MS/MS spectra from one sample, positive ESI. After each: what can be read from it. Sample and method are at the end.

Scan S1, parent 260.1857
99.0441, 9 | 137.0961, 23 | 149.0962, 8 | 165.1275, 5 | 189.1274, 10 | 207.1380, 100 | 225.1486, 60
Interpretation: Level 3: related to the [M+NH4]+ ion of a known compound, CC(C)(O)C1CC=C(CCO)C(O)C1, with +C2H2O (+42.0106 Da). That gives C13H22O4 ([M+NH4]+). The formula is firmer than the structure. RT = 5.3 min.
Peaks: 225.1486 = C13H21O3+ (H2O + NH3 lost); 207.1380 = C13H19O2+ (2 H2O + NH3 lost); 189.1274 = C13H17O+ (H9NO3 lost); 165.1275 = C11H17O+ (C2H9NO3 lost); 149.0962 = C10H13O+; 137.0961 = C9H13O+

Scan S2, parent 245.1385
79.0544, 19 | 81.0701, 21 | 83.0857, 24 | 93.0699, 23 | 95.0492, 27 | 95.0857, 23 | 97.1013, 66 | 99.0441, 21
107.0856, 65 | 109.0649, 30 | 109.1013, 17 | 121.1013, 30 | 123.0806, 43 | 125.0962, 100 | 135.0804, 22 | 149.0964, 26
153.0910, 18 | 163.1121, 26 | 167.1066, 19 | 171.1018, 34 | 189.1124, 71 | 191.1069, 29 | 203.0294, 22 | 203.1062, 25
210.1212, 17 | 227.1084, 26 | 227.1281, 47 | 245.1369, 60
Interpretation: No confident match or formula. RT = 5.1 min

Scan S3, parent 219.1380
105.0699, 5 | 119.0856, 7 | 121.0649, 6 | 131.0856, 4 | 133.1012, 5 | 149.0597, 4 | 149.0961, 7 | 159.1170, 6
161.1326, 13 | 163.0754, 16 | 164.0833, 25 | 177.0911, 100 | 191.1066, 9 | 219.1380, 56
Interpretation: Ion formula C14H19O2+; adduct and structure open. (p = 0.99). RT = 5.2 min.
Peaks: 219.1380 = C14H19O2+ precursor; 191.1066 = C12H15O2+ (C2H4 lost); 177.0911 = C11H13O2+ (C3H6 lost); 164.0833 = C10H12O2+•; 163.0754 = C10H11O2+ (C4H8 lost); 161.1326 = C12H17+ (C2H2O2 lost); 159.1170 = C12H15+ (C2H4O2 lost); 149.0961 = C10H13O+ (C4H6O lost); 149.0597 = C9H9O2+ (C5H10 lost); 133.1012 = C10H13+ (C4H6O2 lost); 131.0856 = C10H11+ (C4H8O2 lost); 121.0649 = C8H9O+ (C6H10O lost); 119.0856 = C9H11+; 105.0699 = C8H9+

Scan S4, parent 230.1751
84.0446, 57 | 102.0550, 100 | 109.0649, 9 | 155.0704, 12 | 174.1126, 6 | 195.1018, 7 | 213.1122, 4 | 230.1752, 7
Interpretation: Likely formula C12H23NO3 ([M+H]+, ion C12H24NO3+). (p = 0.78). RT = 5.2 min.
Peaks: 230.1752 = C12H24NO3+ precursor; 174.1126 = C8H16NO3+ (C4H8 lost); 109.0649 = C7H9O+; 102.0550 = C4H8NO2+; 84.0446 = C4H6NO+

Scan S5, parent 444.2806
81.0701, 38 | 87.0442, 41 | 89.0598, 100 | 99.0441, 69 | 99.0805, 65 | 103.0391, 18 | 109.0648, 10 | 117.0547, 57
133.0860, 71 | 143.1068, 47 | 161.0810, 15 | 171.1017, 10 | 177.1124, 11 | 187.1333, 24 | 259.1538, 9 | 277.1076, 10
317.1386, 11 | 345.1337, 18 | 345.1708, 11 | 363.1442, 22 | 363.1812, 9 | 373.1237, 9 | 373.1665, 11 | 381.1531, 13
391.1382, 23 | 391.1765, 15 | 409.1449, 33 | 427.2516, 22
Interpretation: Likely formula C19H38O10 ([M+NH4]+, ion C19H42NO10+). (p = 0.93). RT = 5.2 min.
Peaks: 187.1333 = C10H19O3+; 177.1124 = C8H17O4+; 171.1017 = C9H15O3+; 161.0810 = C7H13O4+; 143.1068 = C8H15O2+; 133.0860 = C6H13O3+; 117.0547 = C5H9O3+; 109.0648 = C7H9O+; 103.0391 = C4H7O3+; 99.0805 = C6H11O+; 99.0441 = C5H7O2+; 89.0598 = C4H9O2+; 87.0442 = C4H7O2+; 81.0701 = C6H9+

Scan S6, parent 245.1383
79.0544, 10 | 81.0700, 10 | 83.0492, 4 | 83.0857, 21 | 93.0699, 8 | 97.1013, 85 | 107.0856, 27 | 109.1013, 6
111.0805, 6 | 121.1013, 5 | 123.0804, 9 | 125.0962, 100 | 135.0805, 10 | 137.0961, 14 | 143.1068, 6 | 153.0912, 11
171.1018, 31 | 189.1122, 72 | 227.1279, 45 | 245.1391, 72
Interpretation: Ion formula C12H21O5+; adduct and structure open. (p = 0.99). RT = 5.0 min.
Peaks: 245.1391 = C12H21O5+ precursor; 227.1279 = C12H19O4+ (H2O lost); 189.1122 = C9H17O4+ (C3H4O lost); 171.1018 = C9H15O3+ (C3H6O2 lost); 153.0912 = C9H13O2+ (C3H8O3 lost); 143.1068 = C8H15O2+; 137.0961 = C9H13O+; 135.0805 = C9H11O+; 125.0962 = C8H13O+; 123.0804 = C8H11O+; 121.1013 = C9H13+; 111.0805 = C7H11O+; 109.1013 = C8H13+; 107.0856 = C8H11+; 97.1013 = C7H13+; 93.0699 = C7H9+; 83.0857 = C6H11+; 83.0492 = C5H7O+; 81.0700 = C6H9+; 79.0544 = C6H7+

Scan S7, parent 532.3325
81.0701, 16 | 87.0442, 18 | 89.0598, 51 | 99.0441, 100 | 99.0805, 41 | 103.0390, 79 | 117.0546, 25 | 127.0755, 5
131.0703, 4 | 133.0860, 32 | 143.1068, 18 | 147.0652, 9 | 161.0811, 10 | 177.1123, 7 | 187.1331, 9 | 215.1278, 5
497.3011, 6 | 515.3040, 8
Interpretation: Likely formula C23H46O12 ([M+NH4]+, ion C23H50NO12+). (p = 0.98). RT = 5.4 min.
Peaks: 215.1278 = C11H19O4+; 187.1331 = C10H19O3+; 177.1123 = C8H17O4+; 161.0811 = C7H13O4+; 147.0652 = C6H11O4+; 143.1068 = C8H15O2+; 133.0860 = C6H13O3+; 131.0703 = C6H11O3+; 127.0755 = C7H11O2+; 117.0546 = C5H9O3+; 103.0390 = C4H7O3+; 99.0805 = C6H11O+; 99.0441 = C5H7O2+; 89.0598 = C4H9O2+; 87.0442 = C4H7O2+; 81.0701 = C6H9+

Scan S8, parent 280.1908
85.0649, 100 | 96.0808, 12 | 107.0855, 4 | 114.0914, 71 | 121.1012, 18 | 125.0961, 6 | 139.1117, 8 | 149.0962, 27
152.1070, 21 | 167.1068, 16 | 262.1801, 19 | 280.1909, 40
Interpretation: Ion formula C16H26NO3+; adduct and structure open. (p = 0.99). RT = 5.3 min.
Peaks: 280.1909 = C16H26NO3+ precursor; 262.1801 = C16H24NO2+ (H2O lost); 167.1068 = C10H15O2+; 152.1070 = C9H14NO+; 149.0962 = C10H13O+; 139.1117 = C9H15O+; 125.0961 = C8H13O+; 121.1012 = C9H13+; 114.0914 = C6H12NO+; 107.0855 = C8H11+; 96.0808 = C6H10N+; 85.0649 = C5H9O+

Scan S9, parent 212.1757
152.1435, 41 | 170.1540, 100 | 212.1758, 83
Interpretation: Likely formula C11H21N3O ([M+H]+, ion C11H22N3O+). (p = 0.82). RT = 5.4 min.
Peaks: 212.1758 = C11H22N3O+ precursor; 170.1540 = C10H20NO+ (CH2N2 lost); 152.1435 = C10H18N+ (CH4N2O lost)

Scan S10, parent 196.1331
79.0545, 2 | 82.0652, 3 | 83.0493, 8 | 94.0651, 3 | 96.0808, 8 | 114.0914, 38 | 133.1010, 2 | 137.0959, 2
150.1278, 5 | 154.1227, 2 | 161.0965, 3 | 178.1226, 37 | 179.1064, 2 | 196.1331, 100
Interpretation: Ion formula C11H18NO2+; adduct and structure open. (p = 1.00). RT = 5.4 min.
Peaks: 196.1331 = C11H18NO2+ precursor; 179.1064 = C11H15O2+ (NH3 lost); 178.1226 = C11H16NO+ (H2O lost); 161.0965 = C11H13O+ (H2O + NH3 lost); 154.1227 = C9H16NO+ (C2H2O lost); 150.1278 = C10H16N+ (CH2O2 lost); 137.0959 = C9H13O+ (C2H5NO lost); 133.1010 = C10H13+ (CH5NO2 lost); 114.0914 = C6H12NO+ (C5H6O lost); 96.0808 = C6H10N+; 94.0651 = C6H8N+; 83.0493 = C5H7O+; 82.0652 = C5H8N+; 79.0545 = C6H7+

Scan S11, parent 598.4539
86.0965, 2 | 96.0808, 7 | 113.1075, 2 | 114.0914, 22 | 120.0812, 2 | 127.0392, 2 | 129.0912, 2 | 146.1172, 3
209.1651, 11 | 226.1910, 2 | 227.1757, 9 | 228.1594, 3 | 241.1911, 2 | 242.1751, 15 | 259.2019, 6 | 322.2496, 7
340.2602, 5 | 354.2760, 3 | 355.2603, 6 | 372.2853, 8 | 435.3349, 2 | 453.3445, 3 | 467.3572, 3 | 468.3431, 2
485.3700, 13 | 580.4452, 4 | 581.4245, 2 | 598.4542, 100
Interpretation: Likely formula C31H59N5O6 ([M+H]+, ion C31H60N5O6+). (p = 0.99). RT = 5.0 min.
Candidates for C31H59N5O6 [M+H]+, with the chance of each: COC(=O)CCCCCNC(=O)CCCCCNC(=O)CCCCCNC(=O)CCCCCNC(=O)CCCCCN (in silico), p=0.18; other, p=0.82
Peaks: 598.4542 = C31H60N5O6+ precursor; 580.4452 = C31H58N5O5+ (H2O lost); 485.3700 = C25H49N4O5+; 468.3431 = C25H46N3O5+; 453.3445 = C24H45N4O4+; 372.2853 = C19H38N3O4+; 355.2603 = C19H35N2O4+; 354.2760 = C19H36N3O3+; 340.2602 = C18H34N3O3+; 322.2496 = C18H32N3O2+; 259.2019 = C13H27N2O3+; 242.1751 = C13H24NO3+; 241.1911 = C13H25N2O2+; 228.1594 = C12H22NO3+; 227.1757 = C12H23N2O2+; 226.1910 = C12H24N3O+; 209.1651 = C12H21N2O+; 146.1172 = C7H16NO2+; 129.0912 = C7H13O2+; 127.0392 = C6H7O3+; 120.0812 = C8H10N+; 114.0914 = C6H12NO+; 113.1075 = C6H13N2+; 96.0808 = C6H10N+; 86.0965 = C5H12N+

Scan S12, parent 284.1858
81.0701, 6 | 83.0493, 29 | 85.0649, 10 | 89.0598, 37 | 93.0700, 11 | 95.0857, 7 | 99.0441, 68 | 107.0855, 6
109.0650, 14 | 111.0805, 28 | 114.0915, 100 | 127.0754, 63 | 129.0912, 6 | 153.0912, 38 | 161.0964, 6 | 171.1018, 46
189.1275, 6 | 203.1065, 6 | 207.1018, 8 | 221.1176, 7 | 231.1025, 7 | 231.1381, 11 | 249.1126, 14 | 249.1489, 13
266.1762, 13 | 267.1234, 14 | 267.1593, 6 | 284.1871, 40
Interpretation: Ion formula C15H26NO4+; adduct and structure open. (p = 1.00). RT = 5.1 min.
Peaks: 284.1871 = C15H26NO4+ precursor; 267.1593 = C15H23O4+ (NH3 lost); 249.1489 = C15H21O3+ (H2O + NH3 lost); 231.1381 = C15H19O2+ (2 H2O + NH3 lost); 221.1176 = C13H17O3+ (C2H9NO lost); 207.1018 = C12H15O3+ (C3H11NO lost); 203.1065 = C13H15O2+ (C2H11NO2 lost); 189.1275 = C13H17O+ (C2H9NO3 lost); 171.1018 = C9H15O3+; 153.0912 = C9H13O2+; 129.0912 = C7H13O2+; 127.0754 = C7H11O2+; 111.0805 = C7H11O+; 109.0650 = C7H9O+; 107.0855 = C8H11+; 99.0441 = C5H7O2+; 95.0857 = C7H11+; 93.0700 = C7H9+; 85.0649 = C5H9O+; 83.0493 = C5H7O+; 81.0701 = C6H9+

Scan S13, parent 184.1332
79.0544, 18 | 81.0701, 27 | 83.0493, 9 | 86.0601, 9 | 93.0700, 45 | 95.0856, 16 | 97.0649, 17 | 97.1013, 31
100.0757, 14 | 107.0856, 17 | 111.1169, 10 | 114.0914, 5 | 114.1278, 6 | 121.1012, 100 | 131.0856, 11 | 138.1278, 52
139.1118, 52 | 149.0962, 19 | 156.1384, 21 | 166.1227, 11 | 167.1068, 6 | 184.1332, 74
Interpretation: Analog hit: Sebacic acid | O=C(O)CCCCCCCCC(=O)O | [M+H-H2O]+ | delta -0.9840 | +HN -O. Ion formula C10H18NO2+. The formula is firmer than the structure. RT = 5.0 min.
Peaks: 184.1332 = C10H18NO2+ precursor; 167.1068 = C10H15O2+ (NH3 lost); 166.1227 = C10H16NO+ (H2O lost); 156.1384 = C9H18NO+ (CO lost); 149.0962 = C10H13O+ (H2O + NH3 lost); 139.1118 = C9H15O+ (CH3NO lost); 138.1278 = C9H16N+ (CH2O2 lost); 131.0856 = C10H11+ (2 H2O + NH3 lost); 121.1012 = C9H13+ (CH5NO2 lost); 111.1169 = C8H15+ (C2H3NO2 lost); 107.0856 = C8H11+ (C2H7NO2 lost); 97.1013 = C7H13+ (C3H5NO2 lost); 97.0649 = C6H9O+ (C4H9NO lost); 95.0856 = C7H11+ (C3H7NO2 lost); 93.0700 = C7H9+ (C3H9NO2 lost); 83.0493 = C5H7O+; 81.0701 = C6H9+; 79.0544 = C6H7+

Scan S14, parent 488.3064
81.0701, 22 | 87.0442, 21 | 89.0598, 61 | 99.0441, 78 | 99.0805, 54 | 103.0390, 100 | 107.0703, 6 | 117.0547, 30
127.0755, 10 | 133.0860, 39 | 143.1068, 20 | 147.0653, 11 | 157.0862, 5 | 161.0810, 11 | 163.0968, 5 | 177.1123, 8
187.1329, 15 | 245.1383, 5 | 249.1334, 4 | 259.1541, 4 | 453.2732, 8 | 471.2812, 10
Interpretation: Likely formula C21H42O11 ([M+NH4]+, ion C21H46NO11+). (p = 0.96). RT = 5.2 min.
Peaks: 471.2812 = C21H43O11+ (NH3 lost); 259.1541 = C13H23O5+; 249.1334 = C11H21O6+; 245.1383 = C12H21O5+; 187.1329 = C10H19O3+; 177.1123 = C8H17O4+; 163.0968 = C7H15O4+; 161.0810 = C7H13O4+; 157.0862 = C8H13O3+; 147.0653 = C6H11O4+; 143.1068 = C8H15O2+; 133.0860 = C6H13O3+; 127.0755 = C7H11O2+; 117.0547 = C5H9O3+; 107.0703 = C4H11O3+; 103.0390 = C4H7O3+; 99.0805 = C6H11O+; 99.0441 = C5H7O2+; 89.0598 = C4H9O2+; 87.0442 = C4H7O2+; 81.0701 = C6H9+

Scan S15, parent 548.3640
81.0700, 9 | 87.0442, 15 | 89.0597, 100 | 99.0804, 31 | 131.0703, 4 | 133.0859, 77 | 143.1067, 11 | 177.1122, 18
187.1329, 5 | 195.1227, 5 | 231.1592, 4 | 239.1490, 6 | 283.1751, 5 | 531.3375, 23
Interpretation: Likely formula C24H50O12 ([M+NH4]+, ion C24H54NO12+). Likely class: Organooxygen compounds. (p = 0.99). RT = 5.3 min.
Peaks: 531.3375 = C24H51O12+ (NH3 lost); 283.1751 = C12H27O7+; 239.1490 = C10H23O6+; 231.1592 = C12H23O4+; 195.1227 = C8H19O5+; 187.1329 = C10H19O3+; 177.1122 = C8H17O4+; 143.1067 = C8H15O2+; 133.0859 = C6H13O3+; 131.0703 = C6H11O3+; 99.0804 = C6H11O+; 89.0597 = C4H9O2+; 87.0442 = C4H7O2+; 81.0700 = C6H9+

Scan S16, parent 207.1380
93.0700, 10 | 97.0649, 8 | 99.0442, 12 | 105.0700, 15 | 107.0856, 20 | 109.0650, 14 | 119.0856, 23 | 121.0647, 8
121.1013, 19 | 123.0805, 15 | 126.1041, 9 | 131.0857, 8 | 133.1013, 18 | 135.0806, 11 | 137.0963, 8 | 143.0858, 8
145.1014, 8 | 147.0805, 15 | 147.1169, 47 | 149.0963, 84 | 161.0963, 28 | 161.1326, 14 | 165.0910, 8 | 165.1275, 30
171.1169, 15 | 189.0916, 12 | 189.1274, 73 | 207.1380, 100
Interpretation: Ion formula C13H19O2+; adduct and structure open. (p = 1.00). RT = 5.3 min.
Peaks: 207.1380 = C13H19O2+ precursor; 189.1274 = C13H17O+ (H2O lost); 171.1169 = C13H15+ (2 H2O lost); 165.1275 = C11H17O+ (C2H2O lost); 165.0910 = C10H13O2+ (C3H6 lost); 161.1326 = C12H17+ (CH2O2 lost); 161.0963 = C11H13O+ (C2H6O lost); 149.0963 = C10H13O+ (C3H6O lost); 147.1169 = C11H15+ (C2H4O2 lost); 147.0805 = C10H11O+ (C3H8O lost); 145.1014 = C11H13+ (C2H6O2 lost); 143.0858 = C11H11+ (C2H8O2 lost); 137.0963 = C9H13O+ (C4H6O lost); 135.0806 = C9H11O+ (C4H8O lost); 133.1013 = C10H13+ (C3H6O2 lost); 131.0857 = C10H11+ (C3H8O2 lost); 123.0805 = C8H11O+ (C5H8O lost); 121.1013 = C9H13+ (C4H6O2 lost); 121.0647 = C8H9O+ (C5H10O lost); 119.0856 = C9H11+ (C4H8O2 lost); 109.0650 = C7H9O+ (C6H10O lost); 107.0856 = C8H11+; 105.0700 = C8H9+; 99.0442 = C5H7O2+; 97.0649 = C6H9O+; 93.0700 = C7H9+

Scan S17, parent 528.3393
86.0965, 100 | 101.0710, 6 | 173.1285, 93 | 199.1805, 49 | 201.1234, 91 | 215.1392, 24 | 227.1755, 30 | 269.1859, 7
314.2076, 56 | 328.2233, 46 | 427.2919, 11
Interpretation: Likely formula C25H45N5O7 ([M+H]+, ion C25H46N5O7+). (p = 0.97). RT = 5.2 min.
Peaks: 427.2919 = C21H39N4O5+; 328.2233 = C16H30N3O4+; 314.2076 = C15H28N3O4+; 269.1859 = C14H25N2O3+; 227.1755 = C12H23N2O2+; 215.1392 = C10H19N2O3+; 201.1234 = C9H17N2O3+; 199.1805 = C11H23N2O+; 173.1285 = C8H17N2O2+; 101.0710 = C4H9N2O+; 86.0965 = C5H12N+

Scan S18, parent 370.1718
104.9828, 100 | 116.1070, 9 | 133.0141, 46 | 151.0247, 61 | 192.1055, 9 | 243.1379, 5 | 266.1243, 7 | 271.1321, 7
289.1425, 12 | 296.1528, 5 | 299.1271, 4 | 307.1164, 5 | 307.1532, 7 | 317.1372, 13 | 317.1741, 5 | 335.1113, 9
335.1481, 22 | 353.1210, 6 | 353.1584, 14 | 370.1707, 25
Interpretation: No annotation. RT = 5.1 min

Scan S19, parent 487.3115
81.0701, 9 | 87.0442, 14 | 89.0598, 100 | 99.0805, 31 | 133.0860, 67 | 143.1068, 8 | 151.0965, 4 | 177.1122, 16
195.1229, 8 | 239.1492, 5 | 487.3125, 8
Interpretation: Ion formula C22H47O11+; adduct and structure open. Likely class: Organooxygen compounds. (p = 0.98). RT = 5.1 min.
Peaks: 487.3125 = C22H47O11+ precursor; 239.1492 = C10H23O6+; 195.1229 = C8H19O5+; 177.1122 = C8H17O4+; 151.0965 = C6H15O4+; 143.1068 = C8H15O2+; 133.0860 = C6H13O3+; 99.0805 = C6H11O+; 89.0598 = C4H9O2+; 87.0442 = C4H7O2+; 81.0701 = C6H9+

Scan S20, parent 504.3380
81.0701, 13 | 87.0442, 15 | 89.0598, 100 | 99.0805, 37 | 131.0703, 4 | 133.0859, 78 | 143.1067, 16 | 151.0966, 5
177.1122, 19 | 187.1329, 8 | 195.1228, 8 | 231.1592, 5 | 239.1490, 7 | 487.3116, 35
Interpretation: Likely formula C22H46O11 ([M+NH4]+, ion C22H50NO11+). Likely class: Organooxygen compounds. (p = 1.00). RT = 5.1 min.
Peaks: 487.3116 = C22H47O11+ (NH3 lost); 239.1490 = C10H23O6+; 231.1592 = C12H23O4+; 195.1228 = C8H19O5+; 187.1329 = C10H19O3+; 177.1122 = C8H17O4+; 151.0966 = C6H15O4+; 143.1067 = C8H15O2+; 133.0859 = C6H13O3+; 131.0703 = C6H11O3+; 99.0805 = C6H11O+; 89.0598 = C4H9O2+; 87.0442 = C4H7O2+; 81.0701 = C6H9+

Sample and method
Source given for the study: environmental samples
Mass spectrometer: Q Exactive
Preparation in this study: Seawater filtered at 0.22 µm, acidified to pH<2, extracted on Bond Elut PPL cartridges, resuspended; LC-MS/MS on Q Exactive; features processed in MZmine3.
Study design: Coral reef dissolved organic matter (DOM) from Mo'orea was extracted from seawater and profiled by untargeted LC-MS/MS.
Method: Q Exactive LC-MS/MS, PPL extract
Material: seawater DOM (PPL extract)
Setting: coral reef, Mo'orea
Title: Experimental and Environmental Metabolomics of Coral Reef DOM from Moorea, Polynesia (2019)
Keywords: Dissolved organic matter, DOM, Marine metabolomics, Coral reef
